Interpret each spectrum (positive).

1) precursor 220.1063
	117.043 = 52 C5H6N2Na+
	130.008 = 7
	133.037 = 100 C5H6N2NaO+ (loss of C4H9NO)
	146.069 = 50 C6H9N3Na+ (loss of C3H6O2)
	148.018 = 14
	160.085 = 31 C7H11N3Na+ (loss of C2H4O2)
	160.971 = 9
	161.060 = 5
	161.093 = 21
	176.080 = 6 C7H11N3NaO+ (loss of C2H4O)
	176.116 = 29 C8H15N3Na+ (loss of CO2)
	177.997 = 14
	205.159 = 5
	220.106 = 96 C9H15N3NaO2+ precursor
-> Ion C9H15N3NaO2+, likely [M+Na]+ of C9H15N3O2; structure open. Confidence 0.97. It comes off at 49 s.
Ranked candidates for C9H15N3O2 [M+Na]+: Hercynine, C[N+](C)(C)C(Cc1cnc[nH]1)C(=O)[O-]: 0.35; 2-[ethyl(methyl)amino]-3-(1H-imidazol-5-yl)propanoic acid, CCN(C)C(Cc1cnc[nH]1)C(=O)O: 0.10; something else: 0.55

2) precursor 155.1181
	70.065 = 9 C4H8N+ (loss of C4H7NO)
	86.060 = 100 C4H8NO+ (loss of C4H7N)
	90.948 = 4
	113.964 = 11
	131.974 = 5
	155.118 = 35 C8H15N2O+ precursor
-> Composition C8H15N2O+; not identified further. Confidence 1.00. It comes off at 55 s.

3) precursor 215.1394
	70.065 = 8 C4H8N+
	86.060 = 42 C4H8NO+
	100.076 = 5 C5H10NO+
	112.087 = 6
	130.086 = 12 C6H12NO2+ (loss of C4H7NO)
	155.118 = 71 C8H15N2O+ (loss of C2H4O2)
	215.139 = 100 C10H19N2O3+ precursor
-> Ion C10H19N2O3+, likely [M+H]+ of C10H18N2O3; structure open. Confidence 0.90. It comes off at 66 s.
Ranked candidates for C10H18N2O3 [M+H]+: H-Pro-Val-OH, CC(C)C(NC(=O)C1CCCN1)C(=O)O: 0.13; something else: 0.87

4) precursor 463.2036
	82.065 = 5 C5H8N+
	102.055 = 9 C4H8NO2+
	116.071 = 22 C5H10NO2+
	128.071 = 100 C6H10NO2+
	130.050 = 6 C5H8NO3+
	144.066 = 9 C6H10NO3+
	145.097 = 5 C6H13N2O2+
	173.092 = 39 C7H13N2O3+
	174.076 = 10 C7H12NO4+
	191.103 = 95 C7H15N2O4+
	193.097 = 7 C10H13N2O2+
	211.108 = 7 C10H15N2O3+
	239.103 = 9 C11H15N2O4+
	257.113 = 21 C11H17N2O5+
	302.135 = 11 C12H20N3O6+
	320.146 = 39 C12H22N3O7+
	463.203 = 43 C18H31N4O10+ precursor
-> Ion C18H31N4O10+, likely [M+H]+ of C18H30N4O10; structure open. Confidence 0.97. It comes off at 124 s.
Ranked candidates for C18H30N4O10 [M+H]+: CC(O)C(=O)NC(C)C(=O)NC(CCC(=O)NC(CCCC(N)C(=O)O)C(=O)O)C(=O)O (in silico): 0.22; something else: 0.78

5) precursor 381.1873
	56.050 = 5 C3H6N+
	58.065 = 5 C3H8N+
	71.049 = 6 C4H7O+
	74.060 = 56 C3H8NO+
	83.049 = 6 C5H7O+
	84.045 = 12 C4H6NO+
	85.029 = 41 C4H5O2+
	98.060 = 7 C5H8NO+
	99.044 = 4 C5H7O2+
	101.060 = 7 C5H9O2+
	102.055 = 5 C4H8NO2+
	116.071 = 15 C5H10NO2+
	120.066 = 41 C4H10NO3+
	122.060 = 4 C7H8NO+
	124.076 = 4 C7H10NO+
	130.050 = 7 C5H8NO3+
	146.082 = 4 C6H12NO3+
	159.077 = 7 C6H11N2O3+
	185.092 = 5 C8H13N2O3+
	203.103 = 51 C8H15N2O4+
	204.099 = 16
	221.113 = 100 C8H17N2O5+
	227.103 = 7
	245.114 = 6 C10H17N2O5+
	263.125 = 14 C10H19N2O6+
	269.113 = 5 C12H17N2O5+
	313.140 = 21 C14H21N2O6+ (loss of CH8O3)
	363.177 = 8 C15H27N2O8+ (loss of H2O)
-> Ion C15H29N2O9+, likely [M+H]+ of C15H28N2O9; structure open. Confidence 0.98. It comes off at 127 s.

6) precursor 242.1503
	70.065 = 100 C4H8N+
	84.081 = 6 C5H10N+
	97.029 = 8 C5H5O2+
	101.071 = 55 C4H9N2O+
	109.065 = 5 C7H9O+
	113.071 = 7 C5H9N2O+
	115.039 = 5 C5H7O3+
	128.107 = 60 C7H14NO+
	136.112 = 5 C9H14N+
	138.091 = 24 C8H12NO+
	144.066 = 8 C6H10NO3+ (loss of C5H10N2)
	149.096 = 7 C10H13O+ (loss of CH7N3O2)
	155.118 = 6 C8H15N2O+ (loss of C3H5NO2)
	161.120 = 9
	170.129 = 16 C8H16N3O+ (loss of C3H4O2)
	178.123 = 7
	181.133 = 4 C10H17N2O+ (loss of CH3NO2)
	182.118 = 16 C10H16NO2+ (loss of CH4N2O)
	184.097 = 16 C9H14NO3+ (loss of C2H6N2)
	207.113 = 12 C11H15N2O2+ (loss of H2O + NH3)
	224.129 = 43
	225.124 = 24 C11H17N2O3+ (loss of NH3)
-> Best ion formula, uncertain: C11H20N3O3+. Confidence 0.63. It comes off at 130 s.

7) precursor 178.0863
	58.065 = 7 C3H8N+
	85.029 = 1 C4H5O2+ (loss of C6H7N)
	91.054 = 4 C7H7+ (loss of C3H5NO2)
	117.057 = 1
	119.049 = 17 C8H7O+ (loss of C2H5NO)
	132.081 = 1 C9H10N+ (loss of CH2O2)
	150.091 = 2 C9H12NO+ (loss of CO)
	178.086 = 100 C10H12NO2+ precursor
-> Composition C10H12NO2+; not identified further. Confidence 0.99. It comes off at 133 s.

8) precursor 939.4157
	84.045 = 9 C4H6NO+
	116.071 = 15 C5H10NO2+
	126.055 = 21 C6H8NO2+
	128.071 = 32 C6H10NO2+
	138.055 = 37 C7H8NO2+
	144.065 = 24 C6H10NO3+
	168.066 = 15 C8H10NO3+
	173.092 = 29 C7H13N2O3+
	186.076 = 11 C8H12NO4+
	199.107 = 13 C9H15N2O3+
	204.087 = 15 C8H14NO5+
	211.108 = 6 C10H15N2O3+
	239.103 = 100
	244.130 = 8
	262.140 = 28
	282.144 = 5 C13H20N3O4+
	284.125 = 25
	301.145 = 14
	328.152 = 26
	329.134 = 7
	373.172 = 5
	390.199 = 15
	427.184 = 21
	444.208 = 5
	516.229 = 20
	533.256 = 61
	612.250 = 4
	701.295 = 8
	718.326 = 24
	736.341 = 5
	921.401 = 7 C37H61N8O19+ (loss of H2O)
-> (NAG)(NAM)-AqmA, CC(=O)NC1C(OC2C(CO)OC(O)C(NC(C)=O)C2OC(C)C(=O)NC(C)C(=O)NC(CCC(=O)NC(CCCC(N)C(=O)O)C(=O)NC(C)C(=O)O)C(N)=O)OC(CO)C(O)C1O or a close isomer (C37H62N8O20, [M+H]+). Confidence 0.93. It comes off at 134 s.
Ranked candidates for C37H62N8O20 [M+H]+: (NAG)(NAM)-AqmA, CC(=O)NC1C(OC2C(CO)OC(O)C(NC(C)=O)C2OC(C)C(=O)NC(C)C(=O)NC(CCC(=O)NC(CCCC(N)C(=O)O)C(=O)NC(C)C(=O)O)C(N)=O)OC(CO)C(O)C1O: 0.11; something else: 0.89

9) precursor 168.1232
	69.070 = 44 C5H9+ (loss of CH9NO4)
	70.065 = 6
	89.060 = 100 C4H9O2+ (loss of C2H9NO2)
	107.071 = 5 C4H11O3+ (loss of C2H7NO)
	110.097 = 5
	112.076 = 11
	122.060 = 5
	133.086 = 10 C6H13O3+ (loss of H2O + NH3)
	140.070 = 56
	150.055 = 16
	151.097 = 59 C6H15O4+ (loss of NH3)
-> Ion C6H18NO4+, likely [M+NH4]+ of C6H14O4; structure open. Confidence 0.99. It comes off at 138 s.
Ranked candidates for C6H14O4 [M+NH4]+: Triethylene glycol, OCCOCCOCCO: 0.30; something else: 0.70

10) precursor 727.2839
	126.055 = 40 C6H8NO2+
	138.055 = 100 C7H8NO2+
	144.066 = 15 C6H10NO3+
	168.066 = 43 C8H10NO3+
	186.076 = 42 C8H12NO4+
	204.087 = 96 C8H14NO5+
	222.097 = 12 C8H16NO6+
	276.108 = 24 C11H18NO7+
	479.187 = 15
-> Level 4: C26H51N2O19S+. It comes off at 145 s.

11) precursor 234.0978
	85.029 = 29 C4H5O2+
	101.060 = 6 C5H9O2+
	111.044 = 17 C6H7O2+
	143.070 = 100 C7H11O3+ (loss of C2H5NO3)
	153.055 = 6 C8H9O3+ (loss of CH7NO3)
	155.070 = 9 C8H11O3+ (loss of CH5NO3)
	171.065 = 9 C8H11O4+ (loss of CH5NO2)
	173.081 = 13 C8H13O4+ (loss of CH3NO2)
	189.076 = 10 C8H13O5+ (loss of CH3NO)
	199.096 = 4
	217.074 = 4
	217.107 = 32
	234.095 = 7 C9H16NO6+ precursor
-> Composition C9H16NO6+; not identified further. Confidence 0.98. It comes off at 151 s.

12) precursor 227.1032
	55.055 = 6 C4H7+
	58.065 = 5 C3H8N+
	70.065 = 27 C4H8N+
	73.065 = 6 C4H9O+
	84.045 = 28 C4H6NO+
	86.060 = 13 C4H8NO+
	99.045 = 6 C5H7O2+
	116.071 = 45 C5H10NO2+
	123.080 = 5 C8H11O+
	124.076 = 14 C7H10NO+
	138.091 = 6 C8H12NO+ (loss of C2H3NO3)
	142.050 = 6 C6H8NO3+ (loss of C4H7NO)
	150.055 = 4 C8H8NO2+ (loss of C2H7NO2)
	155.081 = 20 C7H11N2O2+ (loss of C3H4O2)
	155.117 = 5 C8H15N2O+ (loss of C2O3)
	164.071 = 10 C9H10NO2+ (loss of CH5NO2)
	164.100 = 4
	166.086 = 14 C9H12NO2+ (loss of CH3NO2)
	181.097 = 22 C9H13N2O2+ (loss of CH2O2)
	192.065 = 24 C10H10NO3+ (loss of H2O + NH3)
	195.113 = 4
	196.126 = 5
	209.092 = 100 C10H13N2O3+ (loss of H2O)
	209.128 = 11
	227.105 = 49 C10H15N2O4+ precursor
-> Ion C10H15N2O4+, likely [M+H]+ of C10H14N2O4; structure open. Confidence 0.84. It comes off at 152 s.
Ranked candidates for C10H14N2O4 [M+H]+: PyroGlu-Pro, O=C1CCC(C(=O)N2CCCC2C(=O)O)N1: 0.18; Cyclo(Pro-Glu), O=C(O)CCC1NC(=O)C2CCCN2C1=O: 0.06; something else: 0.76

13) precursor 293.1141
	66.089 = 2
	69.034 = 3 C4H5O+
	70.065 = 3 C4H8N+
	84.081 = 2 C5H10N+
	87.044 = 18 C4H7O2+
	101.060 = 3 C5H9O2+
	110.971 = 2
	149.023 = 4 C8H5O3+
	175.075 = 3 C11H11O2+
	185.107 = 3 C12H13N2+
	193.086 = 3 C11H13O3+
	213.103 = 7 C13H13N2O+ (loss of CH4O4)
	221.081 = 2 C12H13O4+ (loss of C2H4N2O)
	229.096 = 3 C13H13N2O2+ (loss of CH2O2 + H2O)
	231.113 = 5 C13H15N2O2+ (loss of CH2O3)
	247.108 = 4 C13H15N2O3+ (loss of CH2O2)
	257.092 = 17 C14H13N2O3+ (loss of 2 H2O)
	275.103 = 49 C14H15N2O4+ (loss of H2O)
	293.114 = 100 C14H17N2O5+ precursor
-> Composition C14H17N2O5+; not identified further. Confidence 0.99. It comes off at 156 s.
Ranked candidates for C14H16N2O5 [M+H]+: O=C(O)C1C=CCC2=NC3C(C(=O)O)C=CCC3(O)NC21: 0.18; CC1=CC(O)(c2ccc[n+]([O-])c2C)C(C(=O)O)=C(C)N1O: 0.04; something else: 0.78

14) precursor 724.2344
	110.060 = 7
	111.044 = 10 C6H7O2+
	128.071 = 27
	170.081 = 100 C8H12NO3+
	188.092 = 35 C8H14NO4+
-> Level 4: C22H46NO25+. It comes off at 157 s.

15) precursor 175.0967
	83.086 = 6 C6H11+ (loss of C2H4O4)
	85.029 = 7 C4H5O2+ (loss of C4H10O2)
	88.022 = 7
	93.070 = 8
	95.086 = 11
	97.065 = 100 C6H9O+ (loss of C2H6O3)
	103.039 = 6
	111.081 = 39 C7H11O+ (loss of CH2O2 + H2O)
	130.032 = 6
	139.075 = 14 C8H11O2+ (loss of 2 H2O)
-> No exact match. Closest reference: Mannitol, OCC(O)C(O)C(O)C(O)CO ([M+H-2H2O]+ 147.0652), shifted by +28.0313 (+C2H4). Ion formula C8H15O4+. The formula is firmer than the structure. It comes off at 157 s.

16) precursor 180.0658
	56.965 = 4
	92.050 = 5 C6H6N+ (loss of C3H4O3)
	138.091 = 17
	152.071 = 55 C8H10NO2+ (loss of CO)
	162.055 = 3 C9H8NO2+ (loss of H2O)
	180.065 = 100 C9H10NO3+ precursor
-> Ion C9H10NO3+, likely [M+H]+ of C9H9NO3; structure open. Confidence 0.96. It comes off at 160 s.

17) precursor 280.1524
	98.060 = 16 C5H8NO+
	101.060 = 5 C5H9O2+
	120.081 = 6 C8H10N+
	126.091 = 100 C7H12NO+
	149.023 = 12
	150.027 = 8
	209.081 = 5
	222.113 = 15
	227.092 = 7
	239.089 = 6
	245.101 = 5
	262.143 = 6
	280.152 = 70 C13H23NNaO4+ precursor
-> Ion C13H23NNaO4+, likely [M+Na]+ of C13H23NO4; structure open. Another ion of the same compound would help confirm this. Confidence 0.91. It comes off at 161 s.

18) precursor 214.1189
	73.029 = 17 C3H5O2+
	83.049 = 5 C5H7O+
	87.044 = 6 C4H7O2+
	98.060 = 31 C5H8NO+
	110.060 = 6 C6H8NO+
	111.044 = 6 C6H7O2+
	125.108 = 7 C7H13N2+ (loss of C2H3NO3)
	126.091 = 97 C7H12NO+ (loss of C2H4N2O2)
	128.071 = 5 C6H10NO2+ (loss of C3H6N2O)
	129.066 = 10 C5H9N2O2+ (loss of C4H7NO)
	140.070 = 9 C7H10NO2+ (loss of C2H6N2O)
	149.941 = 9
	152.071 = 14 C8H10NO2+ (loss of CH6N2O)
	154.086 = 6 C8H12NO2+ (loss of CH4N2O)
	155.070 = 11 C8H11O3+ (loss of CH5N3)
	155.107 = 4
	169.097 = 100 C8H13N2O2+ (loss of CH3NO)
	172.097 = 13 C8H14NO3+ (loss of CH2N2)
	196.096 = 9
	214.120 = 89 C9H16N3O3+ precursor
-> Ion C9H16N3O3+, likely [M+H]+ of C9H15N3O3; structure open. Confidence 0.91. It comes off at 162 s.
Ranked candidates for C9H15N3O3 [M+H]+: N'-[3-(2-oxopyrrolidin-1-yl)propyl]oxamide, NC(=O)C(=O)NCCCN1CCCC1=O: 0.26; something else: 0.74

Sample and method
Organism listed for the study: Cyanobacteria
Mass spectrometer: Q Exactive
Preparation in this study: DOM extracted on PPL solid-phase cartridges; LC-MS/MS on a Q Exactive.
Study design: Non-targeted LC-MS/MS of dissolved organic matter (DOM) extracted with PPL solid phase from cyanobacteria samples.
Extract: PPL solid phase extraction
Material: dissolved organic matter PPL extract
Dataset: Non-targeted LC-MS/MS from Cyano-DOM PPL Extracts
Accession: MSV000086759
